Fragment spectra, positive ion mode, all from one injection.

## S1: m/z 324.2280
82.0653 <10> [C5H8N+] 110.0601 <66> [C6H8NO+] 180.1384 <100> [C11H18NO+] 197.1648 <14> [C11H21N2O+] 307.2017 <58> [C17H27N2O3+ (loss of NH3)] 324.2279 <25> [precursor]
Annotation?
Ion formula C17H30N3O3+; adduct and structure open. Observed at 287 s.

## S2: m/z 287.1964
83.0493 <3> 83.0857 <34> [C6H11+] 100.1121 <9> [C6H14N+] 111.0441 <9> [C6H7O2+] 115.0754 <5> [C6H11O2+] 128.1070 <95> [C7H14NO+] 129.0545 <4> 143.0707 <3> 145.1336 <17> [C7H17N2O+] 227.1756 <12> [C12H23N2O2+ (loss of C2H4O2)] 237.1598 <4> 255.1705 <100> [C13H23N2O3+ (loss of CH4O)] 259.2018 <8> [C13H27N2O3+ (loss of CO)] 287.1973 <22> [precursor]
What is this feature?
Ion formula C14H27N2O4+; adduct and structure open. Observed at 290 s.

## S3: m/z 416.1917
89.0599 <42> [C4H9O2+] 257.1182 <33> [C16H17O3+] 275.1280 <48> [C16H19O4+] 289.1109 <32> 289.1430 <31> [C17H21O4+] 303.1227 <37> [C17H19O5+] 317.1383 <64> [C18H21O5+ (loss of CH9NO4)] 321.1331 <36> [C17H21O6+ (loss of C2H9NO3)] 335.1120 <47> [C17H19O7+ (loss of C2H11NO2)] 335.1496 <72> [C18H23O6+ (loss of CH7NO3)] 345.1335 <48> [C19H21O6+ (loss of H9NO3)] 353.1219 <41> 353.1611 <49> 363.1061 <50> 363.1446 <100> [C19H23O7+ (loss of 2 H2O + NH3)] 381.1167 <80> 381.1556 <88> [C19H25O8+ (loss of H2O + NH3)] 399.1737 <33>
Identity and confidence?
Ion C19H30NO9+, likely [M+NH4]+ of C19H26O9; structure open. Observed at 292 s.

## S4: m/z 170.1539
81.0699 <1> [C6H9+ (loss of C4H11NO)] 82.0733 <1> 85.0652 <1> 86.0601 <1> [C4H8NO+ (loss of C6H12)] 86.0964 <1> [C5H12N+ (loss of C5H8O)] 100.0759 <2> [C5H10NO+ (loss of C5H10)] 106.0729 <1> 107.0856 <1> 111.0443 <1> 114.0914 <2> [C6H12NO+ (loss of C4H8)] 124.1120 <1> [C8H14N+ (loss of C2H6O)] 124.1205 <2> 128.1070 <1> 142.1228 <22> [C8H16NO+ (loss of C2H4)] 152.1154 <1> 170.1541 <100> [precursor]
Annotation?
Ion formula C10H20NO+; adduct and structure open. Observed at 296 s.

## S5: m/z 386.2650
100.1121 <15> [C6H14N+] 111.0442 <8> [C6H7O2+] 114.0914 <14> [C6H12NO+] 128.0705 <12> [C6H10NO2+] 182.1541 <25> [C11H20NO+] 210.1490 <100> [C12H20NO2+] 227.1760 <10> [C12H23N2O2+] 228.1599 <12> [C12H22NO3+] 242.1752 <22> [C13H24NO3+] 259.2020 <12> [C13H27N2O3+] 287.1293 <7> 305.1405 <12> 333.1359 <12> 337.2124 <24> [C18H29N2O4+ (loss of CH7NO)] 351.1470 <19> 369.1566 <11> 369.2383 <24> [C19H33N2O5+ (loss of NH3)] 386.2701 <25>
Best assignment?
Ion C19H36N3O5+, likely [M+H]+ of C19H35N3O5; structure open. Observed at 296 s.

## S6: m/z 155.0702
81.0338 <3> [C5H5O+ (loss of C3H6O2)] 81.0702 <8> [C6H9+ (loss of C2H2O3)] 83.0494 <22> [C5H7O+ (loss of C3H4O2)] 93.0701 <3> [C7H9+ (loss of CH2O3)] 95.0493 <6> [C6H7O+ (loss of C2H4O2)] 95.0857 <19> 97.0651 <5> [C6H9O+ (loss of C2H2O2)] 99.0441 <6> [C5H7O2+ (loss of C3H4O)] 109.0651 <6> [C7H9O+ (loss of CH2O2)] 109.1012 <5> 111.0442 <12> [C6H7O2+ (loss of C2H4O)] 113.0597 <13> [C6H9O2+ (loss of C2H2O)] 113.9638 <6> 127.0756 <18> [C7H11O2+ (loss of CO)] 129.0546 <5> [C6H9O3+ (loss of C2H2)] 137.0598 <5> [C8H9O2+ (loss of H2O)] 137.0964 <3> 155.0705 <100> [precursor]
Best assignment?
Ion formula C8H11O3+; adduct and structure open. Observed at 297 s.

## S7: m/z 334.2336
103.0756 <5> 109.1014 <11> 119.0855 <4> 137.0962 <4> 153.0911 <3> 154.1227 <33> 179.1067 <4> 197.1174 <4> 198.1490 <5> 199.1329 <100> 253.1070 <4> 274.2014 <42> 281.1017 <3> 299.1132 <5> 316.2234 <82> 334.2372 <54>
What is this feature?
No confident match or formula. Observed at 297 s.

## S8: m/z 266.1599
83.0494 <12> [C5H7O+] 97.0649 <9> [C6H9O+] 101.0598 <3> 111.0441 <77> [C6H7O2+] 115.0754 <48> [C6H11O2+] 129.0547 <27> [C6H9O3+] 143.0704 <67> [C7H11O3+] 155.0704 <33> [C8H11O3+] 161.0810 <61> [C7H13O4+] 173.0810 <32> [C8H13O4+ (loss of C3H11NO2)] 187.0966 <56> [C9H15O4+ (loss of C2H9NO2)] 199.0965 <6> [C10H15O4+ (loss of CH9NO2)] 217.1073 <100> [C10H17O5+ (loss of CH7NO)] 248.1644 <4> 249.1335 <20> [C11H21O6+ (loss of NH3)]
What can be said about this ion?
Ion C11H24NO6+, likely [M+NH4]+ of C11H20O6; structure open. Observed at 303 s.
Chance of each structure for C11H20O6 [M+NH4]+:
- 0.15 6-O-[2-(2-hydroxyethoxy)ethyl] 1-O-methyl hexanedioate, COC(=O)CCCCC(=O)OCCOCCO (in silico)
- 0.03 O=C(O)CCCCCC(=O)OCCOCCO (in silico)
- 0.82 not listed

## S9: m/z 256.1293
96.0808 <5> [C6H10N+] 114.0915 <9> [C6H12NO+] 175.0504 <82> [C9H7N2O2+ (loss of C2H11NO2)] 206.1178 <3> 207.0766 <100> [C10H11N2O3+ (loss of CH7NO)] 224.1279 <4> 228.1600 <4> 239.1032 <38> [C11H15N2O4+ (loss of NH3)]
Best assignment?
Ion C11H18N3O4+, likely [M+NH4]+ of C11H14N2O4; structure open. Observed at 303 s.
Chance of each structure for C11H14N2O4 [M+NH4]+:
- 0.21 Obtucarbamate A, COC(=O)Nc1ccc(C)c(NC(=O)OC)c1
- 0.04 Obtucarbamate B, COC(=O)Nc1cccc(NC(=O)OC)c1C
- 0.75 not listed

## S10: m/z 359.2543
86.0966 <54> [C5H12N+] 96.0809 <30> [C6H10N+] 114.0915 <79> [C6H12NO+] 128.0707 <12> [C6H10NO2+] 129.0911 <32> [C7H13O2+] 146.1176 <13> [C7H16NO2+] 168.1384 <19> [C10H18NO+] 186.1491 <11> [C10H20NO2+] 196.1334 <49> [C11H18NO2+] 206.1177 <29> 214.1439 <96> [C11H20NO3+] 224.1283 <44> 228.1597 <11> [C12H22NO3+] 242.1752 <15> [C13H24NO3+] 256.1545 <58> [C13H22NO4+] 259.2019 <19> [C13H27N2O3+] 341.2434 <21> [C18H33N2O4+ (loss of H2O)] 359.2545 <100> [precursor]
Which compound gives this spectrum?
Ion C18H35N2O5+, likely [M+H]+ of C18H34N2O5; structure open. Observed at 303 s.

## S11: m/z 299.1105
95.0493 <2> [C6H7O+] 99.0440 <2> [C5H7O2+] 107.0856 <2> [C8H11+] 109.0647 <2> [C7H9O+] 127.0368 <3> [C4H8NaO3+] 149.0238 <3> [C8H5O3+] 151.0754 <2> [C9H11O2+] 161.0962 <2> [C11H13O+] 175.1119 <2> 193.0496 <9> [C10H9O4+] 195.0629 <17> [C8H12NaO4+] 203.1069 <2> 213.0735 <30> [C8H14NaO5+ (loss of C4H6O2)] 235.1335 <2> 237.0759 <10> 263.1302 <2> 282.1407 <3> 299.1106 <100> [precursor]
Best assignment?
Ion C12H20NaO7+, likely [M+Na]+ of C12H20O7; structure open. Observed at 306 s.
Chance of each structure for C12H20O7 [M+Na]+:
- 0.15 3R-[3R-(3R-Hydroxybutyryloxy)-butyryloxy)buteric acid, CC(O)CC(=O)OC(C)CC(=O)OC(C)CC(=O)O
- 0.85 not listed

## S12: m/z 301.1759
93.0702 <5> [C7H9+] 96.0809 <40> [C6H10N+] 97.0648 <7> [C6H9O+] 99.0442 <5> [C5H7O2+] 107.0858 <5> [C8H11+] 114.0915 <100> [C6H12NO+] 129.0911 <24> [C7H13O2+] 156.1021 <5> [C8H14NO2+] 178.1230 <9> [C11H16NO+] 195.1017 <5> [C11H15O3+] 206.1175 <32> [C12H16NO2+ (loss of C2H9NO3)] 219.1018 <5> [C13H15O3+ (loss of CH10N2O2)] 224.1284 <58> [C12H18NO3+ (loss of C2H7NO2)] 228.1596 <21> [C12H22NO3+ (loss of C2H3NO2)] 247.1328 <5> 256.1545 <52> [C13H22NO4+ (loss of CH3NO)] 265.1435 <6> 266.1465 <7>
Which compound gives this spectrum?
Ion formula C14H25N2O5+; adduct and structure open. Observed at 308 s.

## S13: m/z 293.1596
81.0701 <5> [C6H9+] 83.0494 <8> [C5H7O+] 99.0441 <5> [C5H7O2+] 109.0648 <6> [C7H9O+] 111.0441 <21> [C6H7O2+] 115.0753 <14> [C6H11O2+] 129.0546 <10> [C6H9O3+] 143.0704 <9> [C7H11O3+] 145.1015 <5> [C11H13+] 155.0704 <52> [C8H11O3+] 161.0811 <6> [C7H13O4+] 173.0808 <12> [C8H13O4+] 173.0964 <6> [C12H13O+] 187.0966 <100> [C9H15O4+] 243.1133 <14> 261.1339 <20> [C12H21O6+ (loss of CH4O)] 275.1328 <9> 275.1657 <7>
Identity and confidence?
Ion C13H25O7+, likely [M+H]+ of C13H24O7; structure open. Observed at 316 s.

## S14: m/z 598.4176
100.1122 <28> [C6H14N+] 114.0551 <21> [C5H8NO2+] 128.0710 <16> [C6H10NO2+] 182.1541 <24> [C11H20NO+] 196.1334 <51> [C11H18NO2+] 209.1652 <17> [C12H21N2O+] 210.1491 <100> [C12H20NO2+] 227.1751 <17> [C12H23N2O2+] 228.1594 <30> [C12H22NO3+] 244.2020 <12> [C12H26N3O2+] 323.1967 <22> [C17H27N2O4+] 337.2124 <19> [C18H29N2O4+] 354.2388 <18> [C18H32N3O4+] 355.2228 <13> [C18H31N2O5+] 471.3540 <15> [C24H47N4O5+] 566.3907 <12> [C29H52N5O6+ (loss of CH4O)] 581.3914 <25> [C30H53N4O7+ (loss of NH3)] 598.4178 <68> [precursor]
Best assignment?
Ion C30H56N5O7+, likely [M+H]+ of C30H55N5O7; structure open. Likely class: Fatty Acyls. Observed at 317 s.

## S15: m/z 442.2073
114.0913 <100> 287.1275 <30> 315.1225 <32> [C18H19O5+] 315.1596 <32> [C19H23O4+] 329.1389 <28> [C19H21O5+] 343.1542 <54> [C20H23O5+ (loss of CH9NO4)] 347.1495 <33> [C19H23O6+ (loss of C2H9NO3)] 361.1273 <48> 361.1657 <63> [C20H25O6+ (loss of CH7NO3)] 371.1493 <36> [C21H23O6+ (loss of H9NO3)] 379.1327 <41> 379.1806 <39> 389.1212 <36> 389.1621 <79> 407.1318 <63> 407.1772 <93> 425.1331 <30> 425.1937 <29>
Best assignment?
Ion formula C21H32NO9+; adduct and structure open. Observed at 319 s.

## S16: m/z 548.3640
81.0701 <16> [C6H9+] 87.0442 <20> [C4H7O2+] 89.0598 <100> [C4H9O2+] 99.0440 <4> [C5H7O2+] 99.0806 <34> [C6H11O+] 107.0704 <4> 131.0703 <4> 133.0860 <75> [C6H13O3+] 143.1067 <19> [C8H15O2+] 151.0964 <4> 177.1124 <16> [C8H17O4+] 187.1329 <20> [C10H19O3+] 195.1229 <4> [C8H19O5+] 231.1588 <6> [C12H23O4+] 239.1484 <6> [C10H23O6+] 249.1689 <4> 283.1743 <5> 531.3374 <27> [C24H51O12+ (loss of NH3)]
Which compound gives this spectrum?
Ion C24H54NO12+, likely [M+NH4]+ of C24H50O12; structure open. Observed at 319 s.

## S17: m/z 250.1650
96.0808 <5> 100.0758 <7> 100.1121 <14> 101.0598 <100> [C5H9O2+] 111.0441 <9> [C6H7O2+] 114.0914 <90> 128.0707 <6> 129.0909 <4> 141.1149 <70> 146.1175 <7> 155.1123 <25> 166.1592 <6> 169.1099 <13> 182.1540 <26> 199.1806 <9> 209.1649 <5> 210.1491 <13> 227.1756 <4>
Annotation?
Ion formula C11H24NO5+; adduct and structure open. Another ion of the same compound would help confirm this. Observed at 320 s.

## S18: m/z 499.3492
96.0808 <17> [C6H10N+] 100.1121 <19> [C6H14N+] 114.0914 <42> [C6H12NO+] 129.0909 <30> [C7H13O2+] 182.1539 <24> [C11H20NO+] 206.1176 <20> [C12H16NO2+] 209.1649 <16> [C12H21N2O+] 210.1489 <100> [C12H20NO2+] 224.1282 <30> [C12H18NO3+] 227.1754 <15> [C12H23N2O2+] 228.1595 <16> [C12H22NO3+] 244.2020 <23> [C12H26N3O2+] 256.1544 <29> [C13H22NO4+] 337.2122 <23> [C18H29N2O4+] 354.2386 <15> [C18H32N3O4+] 372.2857 <18> [C19H38N3O4+] 482.3225 <33> [C25H44N3O6+ (loss of NH3)] 499.3492 <64> [precursor]
What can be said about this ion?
Ion C25H47N4O6+, likely [M+H]+ of C25H46N4O6; structure open. Observed at 320 s.

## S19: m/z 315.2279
85.0649 <3> 114.0915 <89> [C6H12NO+] 156.1385 <45> [C9H18NO+] 183.1495 <5> [C10H19N2O+] 184.1334 <100> [C10H18NO2+] 214.1436 <5> [C11H20NO3+] 224.1287 <3> 242.1389 <11> [C12H20NO4+ (loss of C4H11N)] 297.2180 <4> 315.2287 <39> [precursor]
Identity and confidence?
Ion C16H31N2O4+, likely [M+H]+ of C16H30N2O4; structure open. Observed at 320 s.
Chance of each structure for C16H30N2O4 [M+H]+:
- 0.21 CCCCNC(=O)CCCCC(=O)NCCCCCC(=O)O (in silico)
- 0.79 not listed

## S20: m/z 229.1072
79.0545 <4> 81.0701 <20> [C6H9+] 109.0649 <100> [C7H9O+] 109.1014 <4> [C8H13+] 111.0442 <9> [C6H7O2+] 123.0805 <21> [C8H11O+] 127.0755 <5> [C7H11O2+] 141.0912 <5> [C8H13O2+ (loss of C3H4O3)] 155.1263 <3> 169.0861 <47> [C9H13O3+ (loss of C2H4O2)] 187.1526 <6>
Identity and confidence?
Ion formula C11H17O5+; adduct and structure open. Observed at 323 s.

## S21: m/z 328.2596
85.0649 <3> 88.1121 <8> [C5H14N+] 96.0807 <8> [C6H10N+] 114.0913 <89> [C6H12NO+] 128.0705 <5> [C6H10NO2+] 131.1179 <10> [C6H15N2O+] 170.1539 <50> [C10H20NO+] 197.1648 <3> 198.1488 <100> [C11H20NO2+] 206.1175 <7> 224.1281 <9> 241.1546 <29> [C12H21N2O3+ (loss of C5H13N)] 310.2487 <4> 328.2595 <51> [precursor]
What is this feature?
Ion C17H34N3O3+, likely [M+H]+ of C17H33N3O3; structure open. Observed at 324 s.

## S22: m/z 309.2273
99.0805 <6> [C6H11O+] 115.0755 <6> [C6H11O2+] 117.0911 <100> [C6H13O2+] 149.0964 <4> 159.1174 <4> 175.1330 <20> [C9H19O3+] 193.1443 <4> 199.1114 <4> 203.1063 <5> 217.1229 <4> 219.1388 <5> 227.1068 <4> 231.1022 <4> 245.1176 <9> 273.1129 <5> 291.1239 <6> 291.1602 <4> 309.2288 <8> [precursor]
Which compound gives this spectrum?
Ion C15H33O6+, likely [M+H]+ of C15H32O6; structure open. Observed at 328 s.

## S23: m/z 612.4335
100.1122 <20> [C6H14N+] 111.0442 <7> [C6H7O2+] 114.0916 <10> [C6H12NO+] 128.0707 <13> [C6H10NO2+] 182.1541 <23> [C11H20NO+] 209.1650 <17> [C12H21N2O+] 210.1491 <100> [C12H20NO2+] 227.1757 <10> [C12H23N2O2+] 228.1600 <11> [C12H22NO3+] 242.1753 <9> [C13H24NO3+] 336.2278 <9> [C18H30N3O3+] 337.2125 <19> [C18H29N2O4+] 354.2382 <8> [C18H32N3O4+] 369.2390 <9> [C19H33N2O5+] 485.3704 <8> [C25H49N4O5+] 594.4230 <7> [C31H56N5O6+ (loss of H2O)] 595.4081 <16> [C31H55N4O7+ (loss of NH3)] 612.4337 <51> [precursor]
Best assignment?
Ion C31H58N5O7+, likely [M+H]+ of C31H57N5O7; structure open. Observed at 335 s.

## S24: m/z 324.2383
97.0649 <22> [C6H9O+] 115.0755 <100> [C6H11O2+] 117.0911 <18> [C6H13O2+] 173.1175 <4> [C9H17O3+] 175.1335 <5> [C9H19O3+] 289.2009 <4> 307.1581 <4>
Annotation?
Ion C15H34NO6+, likely [M+NH4]+ of C15H30O6; structure open. Observed at 336 s.

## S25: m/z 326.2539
99.0806 <5> [C6H11O+] 112.0759 <4> 115.0755 <9> [C6H11O2+] 117.0911 <100> [C6H13O2+] 175.1331 <33> [C9H19O3+] 193.1435 <6> [C9H21O4+] 198.1490 <8> 233.1751 <8> [C12H25O4+ (loss of C3H11NO2)] 251.1849 <3> 291.1228 <6> 309.1349 <7> 309.2275 <53> [C15H33O6+ (loss of NH3)]
Identity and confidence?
Ion C15H36NO6+, likely [M+NH4]+ of C15H32O6; structure open. Observed at 337 s.

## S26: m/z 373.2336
86.0603 <58> [C4H8NO+] 96.0809 <39> [C6H10N+] 101.0598 <34> [C5H9O2+] 114.0915 <75> [C6H12NO+] 129.0912 <40> [C7H13O2+] 150.0915 <43> [C9H12NO+] 152.1069 <15> [C9H14NO+] 178.0865 <100> [C10H12NO2+] 178.1213 <11> 196.0970 <27> [C10H14NO3+] 206.1178 <39> 224.1285 <66> [C12H18NO3+] 228.1237 <68> [C11H18NO4+] 228.1590 <18> [C12H22NO3+] 256.1547 <73> [C13H22NO4+] 338.1313 <9> 341.2076 <9> [C17H29N2O5+ (loss of CH4O)] 373.2340 <82> [precursor]
Identity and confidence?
Ion C18H33N2O6+, likely [M+H]+ of C18H32N2O6; structure open. Observed at 337 s.

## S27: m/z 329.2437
84.0810 <9> [C5H10N+] 114.0915 <100> [C6H12NO+] 132.1019 <5> [C6H14NO2+] 197.1652 <3> 211.1444 <6> [C11H19N2O2+] 227.1759 <5> [C12H23N2O2+] 228.1596 <19> [C12H22NO3+] 245.1860 <9> [C12H25N2O3+ (loss of C5H8O)] 311.2333 <4> 329.2444 <17> [precursor]
Identity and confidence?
Ion C17H33N2O4+, likely [M+H]+ of C17H32N2O4; structure open. Observed at 341 s.

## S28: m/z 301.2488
85.0650 <4> [C5H9O+] 86.0966 <27> [C5H12N+] 87.0806 <3> 88.1122 <9> [C5H14N+] 104.1071 <3> 111.0442 <5> [C6H7O2+] 128.0706 <6> [C6H10NO2+] 140.0705 <3> 168.1385 <9> [C10H18NO+] 170.1541 <46> [C10H20NO+] 186.1491 <9> [C10H20NO2+] 196.1334 <28> 198.1490 <100> [C11H20NO2+] 214.1440 <49> [C11H20NO3+ (loss of C5H13N)] 241.0979 <4> 283.2381 <5> [C16H31N2O2+ (loss of H2O)] 301.2490 <52> [precursor]
Identity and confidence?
Ion C16H33N2O3+, likely [M+H]+ of C16H32N2O3; structure open. Observed at 342 s.
Chance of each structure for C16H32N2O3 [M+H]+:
- 0.18 CCCCCNC(=O)CCCCC(=O)NCCCCCO (in silico)
- 0.82 not listed

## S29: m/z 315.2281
85.0650 <3> 88.1122 <9> [C5H14N+] 100.0757 <93> [C5H10NO+] 101.0598 <5> [C5H9O2+] 114.0914 <4> 142.1227 <4> [C8H16NO+] 170.1178 <9> [C9H16NO2+] 170.1540 <50> [C10H20NO+] 192.1019 <5> 197.1651 <3> 198.1489 <100> [C11H20NO2+] 200.1282 <3> 228.1233 <8> [C11H18NO4+ (loss of C5H13N)] 315.2283 <38> [precursor]
Best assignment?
Ion formula C16H31N2O4+; adduct and structure open. Observed at 343 s.

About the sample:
Source given for the study: environmental samples
Acquired on: Q Exactive
Material: reef water dissolved organic matter
Setting: coral reef
Dataset: Moorea2021 Diel PearlJam Recharge
Accession: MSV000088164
